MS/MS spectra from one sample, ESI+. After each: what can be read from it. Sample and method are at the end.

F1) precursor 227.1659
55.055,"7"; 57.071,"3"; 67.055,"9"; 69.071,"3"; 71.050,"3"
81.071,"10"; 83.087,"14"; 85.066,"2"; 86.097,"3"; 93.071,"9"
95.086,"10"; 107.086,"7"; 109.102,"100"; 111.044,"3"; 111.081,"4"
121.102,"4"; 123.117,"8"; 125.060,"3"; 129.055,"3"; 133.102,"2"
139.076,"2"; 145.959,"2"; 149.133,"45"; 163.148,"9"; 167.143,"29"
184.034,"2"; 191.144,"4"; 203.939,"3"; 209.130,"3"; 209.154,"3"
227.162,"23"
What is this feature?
The ion is C13H23O3+. Estimated probability 0.99. RT 33.1 min.
Fragment ions: m/z 55.055 C4H7+ loss of C9H16O3; m/z 67.055 C5H7+ loss of C8H16O3; m/z 81.071 C6H9+ loss of C7H14O3; m/z 83.087 C6H11+ loss of C7H12O3; m/z 93.071 C7H9+ loss of C6H14O3; m/z 95.086 C7H11+ loss of C6H12O3; m/z 107.086 C8H11+ loss of C5H12O3; m/z 109.102 C8H13+ loss of C5H10O3; m/z 121.102 C9H13+ loss of C4H10O3; m/z 123.117 C9H15+ loss of C4H8O3; m/z 149.133 C11H17+ loss of C2H6O3; m/z 163.148 C12H19+ loss of CH2O2 + H2O; m/z 167.143 C11H19O+ loss of C2H4O2; m/z 191.144 C13H19O+ loss of 2 H2O; m/z 227.162 precursor

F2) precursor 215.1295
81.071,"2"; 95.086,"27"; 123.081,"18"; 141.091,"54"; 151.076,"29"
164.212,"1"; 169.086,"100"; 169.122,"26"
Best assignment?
Ion C11H19O4+, likely [M+H]+ of C11H18O4; structure open. Estimated probability 0.99. RT 33.1 min.
Fragment ions: m/z 95.086 C7H11+ loss of C4H8O4; m/z 123.081 C8H11O+ loss of C3H8O3; m/z 141.091 C8H13O2+ loss of C3H6O2; m/z 151.076 C9H11O2+ loss of C2H8O2; m/z 169.086 C9H13O3+ loss of C2H6O; m/z 169.122 C10H17O2+ loss of CH2O2

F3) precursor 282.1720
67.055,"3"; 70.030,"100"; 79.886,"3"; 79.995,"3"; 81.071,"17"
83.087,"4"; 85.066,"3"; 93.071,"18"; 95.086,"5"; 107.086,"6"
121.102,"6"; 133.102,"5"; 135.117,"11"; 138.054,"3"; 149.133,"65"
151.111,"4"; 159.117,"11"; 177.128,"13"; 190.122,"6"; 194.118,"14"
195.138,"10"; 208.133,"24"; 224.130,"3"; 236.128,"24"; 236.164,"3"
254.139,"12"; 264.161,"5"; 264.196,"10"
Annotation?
Ion C15H24NO4+, likely [M+H]+ of C15H23NO4; structure open. Estimated probability 0.75. RT 33.1 min.
Fragment ions: m/z 70.030 C3H4NO+; m/z 81.071 C6H9+; m/z 83.087 C6H11+ loss of C9H13NO4; m/z 93.071 C7H9+ loss of C8H15NO4; m/z 95.086 C7H11+ loss of C8H13NO4; m/z 107.086 C8H11+ loss of C7H13NO4; m/z 121.102 C9H13+ loss of C6H11NO4; m/z 133.102 C10H13+ loss of C5H11NO4; m/z 135.117 C10H15+ loss of C5H9NO4; m/z 149.133 C11H17+ loss of C4H7NO4; m/z 159.117 C12H15+ loss of C3H9NO4; m/z 177.128 C12H17O+ loss of C3H7NO3; m/z 190.122 C12H16NO+ loss of C3H8O3; m/z 194.118 C11H16NO2+ loss of C4H8O2; m/z 195.138 C12H19O2+ loss of C3H5NO2; m/z 208.133 C12H18NO2+ loss of C3H6O2; m/z 236.128 C13H18NO3+ loss of C2H6O; m/z 254.139 C13H20NO4+ loss of C2H4; m/z 264.161 C15H22NO3+ loss of H2O
Ranked candidates for C15H23NO4 [M+H]+: O=C(O)CCCCCCCCCCC(=O)c1ncco1 (in silico) (11%); something else (89%)

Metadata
Source: Streptomyces coelicolor
MS platform: Diones UltiMate 3000
Preparation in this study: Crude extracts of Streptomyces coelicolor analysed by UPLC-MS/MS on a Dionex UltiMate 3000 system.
Project: Streptomyces data August 2019
Keywords: Streptomyces
Repository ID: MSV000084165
